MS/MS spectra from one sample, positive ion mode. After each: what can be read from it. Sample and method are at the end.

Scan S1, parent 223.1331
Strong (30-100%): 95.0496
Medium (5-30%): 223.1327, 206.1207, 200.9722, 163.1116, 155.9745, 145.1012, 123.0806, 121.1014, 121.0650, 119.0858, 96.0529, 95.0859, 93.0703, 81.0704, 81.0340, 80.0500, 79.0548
Ion formula C13H19O3+; adduct and structure open. Elutes at 3.5 min.

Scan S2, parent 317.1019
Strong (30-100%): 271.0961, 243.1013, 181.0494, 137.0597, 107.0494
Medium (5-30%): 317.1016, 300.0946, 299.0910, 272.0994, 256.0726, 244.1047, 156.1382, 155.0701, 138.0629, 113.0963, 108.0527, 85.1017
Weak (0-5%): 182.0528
C17H17O6+; most likely C17H16O6 as [M+H]+. No structure assigned. Elutes at 3.4 min.
Candidates for C17H16O6 [M+H]+, with the chance of each: 0.06 6-Methyl-7-O-methylaromadendrin, COc1cc2c(c(O)c1C)C(=O)C(O)C(c1ccc(O)cc1)O2 | 0.05 COc1cc(OC)c2c(c1)OC(O)(Cc1ccc(O)cc1)C2=O (in silico) | 0.03 UNII-2NV2ISC8M2, COc1cc(OC)c2c(c1)OC(c1ccc(O)cc1)C(O)C2=O | 0.86 not listed

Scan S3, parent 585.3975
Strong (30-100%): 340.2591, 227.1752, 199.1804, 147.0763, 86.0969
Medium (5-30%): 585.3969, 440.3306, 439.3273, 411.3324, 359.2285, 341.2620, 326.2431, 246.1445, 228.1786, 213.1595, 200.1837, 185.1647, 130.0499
C28H53N6O7+; most likely C28H52N6O7 as [M+H]+. No structure assigned. Class: Carboxylic acids and derivatives. Elutes at 3.4 min.

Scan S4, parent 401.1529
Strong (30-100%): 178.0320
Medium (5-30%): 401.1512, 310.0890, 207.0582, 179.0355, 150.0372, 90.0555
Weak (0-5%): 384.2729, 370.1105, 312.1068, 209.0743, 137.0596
C21H25N2O4S+; most likely C21H24N2O4S as [M+H]+. No structure assigned. Class: Benzothiazepines. Elutes at 3.4 min.
Candidates for C21H24N2O4S [M+H]+, with the chance of each: 0.49 N-Desmethyl Diltiazem, CNCCN1C(=O)C(OC(C)=O)C(c2ccc(OC)cc2)Sc2ccccc21 | 0.03 CC(=O)OC1C(=O)N(CCN(C)C)c2ccccc2SC1c1ccc(O)cc1 | 0.48 not listed

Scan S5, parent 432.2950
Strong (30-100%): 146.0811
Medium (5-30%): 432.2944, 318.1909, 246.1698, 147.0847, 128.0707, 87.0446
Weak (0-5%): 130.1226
Ion formula probably C22H42NO7+. Elutes at 3.3 min.

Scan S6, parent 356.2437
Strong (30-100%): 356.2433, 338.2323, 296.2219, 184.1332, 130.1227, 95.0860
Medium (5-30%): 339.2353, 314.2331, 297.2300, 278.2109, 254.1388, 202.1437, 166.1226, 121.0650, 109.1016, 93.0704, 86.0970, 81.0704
Ion formula C19H34NO5+; adduct and structure open. Elutes at 3.4 min.

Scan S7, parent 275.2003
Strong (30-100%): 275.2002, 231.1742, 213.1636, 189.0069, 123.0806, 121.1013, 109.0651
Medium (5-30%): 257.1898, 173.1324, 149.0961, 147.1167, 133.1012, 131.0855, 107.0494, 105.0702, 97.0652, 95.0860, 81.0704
Ion formula C18H27O2+; adduct and structure open. Elutes at 3.2 min.

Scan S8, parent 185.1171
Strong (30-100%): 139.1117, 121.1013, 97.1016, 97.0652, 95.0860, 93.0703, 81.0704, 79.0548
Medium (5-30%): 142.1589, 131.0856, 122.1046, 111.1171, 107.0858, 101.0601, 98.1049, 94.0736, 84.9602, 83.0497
C10H17O3+; most likely C10H16O3 as [M+H]+. No structure assigned. Elutes at 3.2 min.

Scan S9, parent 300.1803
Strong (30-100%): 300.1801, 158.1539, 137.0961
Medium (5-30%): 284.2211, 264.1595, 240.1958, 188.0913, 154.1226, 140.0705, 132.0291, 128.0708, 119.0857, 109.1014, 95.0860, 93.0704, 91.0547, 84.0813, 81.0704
Ion formula C15H26NO5+; adduct and structure open. Elutes at 3.2 min.

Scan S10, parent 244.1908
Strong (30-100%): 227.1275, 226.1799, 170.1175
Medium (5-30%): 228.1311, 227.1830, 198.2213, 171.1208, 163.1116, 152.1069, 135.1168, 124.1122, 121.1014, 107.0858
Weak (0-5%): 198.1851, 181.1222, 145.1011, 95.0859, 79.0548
C13H26NO3+; most likely C13H25NO3 as [M+H]+. No structure assigned. Class: Fatty Acyls. Elutes at 3.3 min.
Candidates for C13H25NO3 [M+H]+, with the chance of each: 0.15 CC(C)CNC(=O)CCCCCCCC(=O)O (in silico) | 0.12 9-(butylamino)-9-oxononanoic acid, CCCCNC(=O)CCCCCCCC(=O)O | 0.03 CCC(C)NC(=O)CCCCCCCC(=O)O (in silico) | 0.70 not listed

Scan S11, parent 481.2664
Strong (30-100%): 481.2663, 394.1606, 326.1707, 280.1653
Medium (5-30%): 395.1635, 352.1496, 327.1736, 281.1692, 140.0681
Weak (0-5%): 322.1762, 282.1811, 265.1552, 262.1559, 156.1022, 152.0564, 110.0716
No confident match or formula. Elutes at 3.3 min.

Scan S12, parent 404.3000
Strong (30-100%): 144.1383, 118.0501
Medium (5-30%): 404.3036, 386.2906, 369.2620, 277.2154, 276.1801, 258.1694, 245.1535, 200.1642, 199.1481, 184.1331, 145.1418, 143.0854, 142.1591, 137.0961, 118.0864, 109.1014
C21H42NO6+ fits the precursor and fragments; [M+H]+ of C21H41NO6. Structure not assigned. Elutes at 3.3 min.

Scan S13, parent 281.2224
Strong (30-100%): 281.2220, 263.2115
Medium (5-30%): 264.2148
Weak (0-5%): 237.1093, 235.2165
C16H29N2O2+; most likely C16H28N2O2 as [M+H]+. No structure assigned. Elutes at 3.2 min.

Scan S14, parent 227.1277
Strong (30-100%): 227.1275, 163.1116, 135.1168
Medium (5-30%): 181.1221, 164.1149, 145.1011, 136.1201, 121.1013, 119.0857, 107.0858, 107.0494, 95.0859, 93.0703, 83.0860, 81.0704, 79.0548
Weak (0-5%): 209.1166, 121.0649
Ion formula C12H19O4+; adduct and structure open. Elutes at 3.3 min.

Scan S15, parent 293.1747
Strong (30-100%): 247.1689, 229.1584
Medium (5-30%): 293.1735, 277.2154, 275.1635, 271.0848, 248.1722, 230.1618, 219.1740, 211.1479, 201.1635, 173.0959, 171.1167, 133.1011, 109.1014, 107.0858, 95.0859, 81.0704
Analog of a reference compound (CC(C(=O)O)=C1CCC2(C)CCC(O)C(C)C2C1=O); mass difference +26.0157, +C2H2. Formula C17H24O4, [M+H]+. The link is tentative. Elutes at 3.4 min.

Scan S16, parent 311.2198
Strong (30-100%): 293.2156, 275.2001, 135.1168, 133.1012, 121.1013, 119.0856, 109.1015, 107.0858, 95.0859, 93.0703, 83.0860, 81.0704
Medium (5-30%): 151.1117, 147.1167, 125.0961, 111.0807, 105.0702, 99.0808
Ion formula C18H31O4+; adduct and structure open. Elutes at 3.3 min.

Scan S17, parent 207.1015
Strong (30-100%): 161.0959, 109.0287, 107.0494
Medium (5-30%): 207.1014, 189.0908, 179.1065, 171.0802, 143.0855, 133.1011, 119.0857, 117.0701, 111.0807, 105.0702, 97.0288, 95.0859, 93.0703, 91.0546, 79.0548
Ion formula C12H15O3+; adduct and structure open. Elutes at 3.2 min.

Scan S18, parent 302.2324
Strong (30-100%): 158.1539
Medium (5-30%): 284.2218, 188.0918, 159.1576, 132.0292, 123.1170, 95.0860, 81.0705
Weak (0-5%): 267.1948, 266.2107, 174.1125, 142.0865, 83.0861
C16H32NO4+; most likely C16H31NO4 as [M+H]+. No structure assigned. Elutes at 3.2 min.

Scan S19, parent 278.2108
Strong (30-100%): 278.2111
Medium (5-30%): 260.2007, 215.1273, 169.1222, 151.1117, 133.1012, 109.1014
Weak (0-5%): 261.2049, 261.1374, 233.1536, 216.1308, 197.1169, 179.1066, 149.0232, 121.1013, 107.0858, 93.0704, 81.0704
C17H28NO2+; most likely C17H27NO2 as [M+H]+. No structure assigned. Elutes at 3.2 min.

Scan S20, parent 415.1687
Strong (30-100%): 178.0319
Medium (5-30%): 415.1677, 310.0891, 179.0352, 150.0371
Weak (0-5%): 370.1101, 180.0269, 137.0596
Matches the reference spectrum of Diltiazem. Formula C22H26N2O4S, ion [M+H]+, structure COc1ccc(C2Sc3ccccc3N(CCN(C)C)C(=O)C2OC(C)=O)cc1. No standard was run, so an isomer is possible. Compound class: Benzothiazepines. Elutes at 3.4 min.

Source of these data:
Species named by the depositors: Homo sapiens
Instrument: Q Exactive
Preparation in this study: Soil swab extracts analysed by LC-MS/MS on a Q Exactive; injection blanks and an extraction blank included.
Sample metadata: material: soil beneath corpse left hip; setting: pine forest; treatment: corpse decomposition; time: 16 days since placement; health: post rupture
Title: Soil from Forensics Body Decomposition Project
Tags: Corpse, Swab, Decomposition
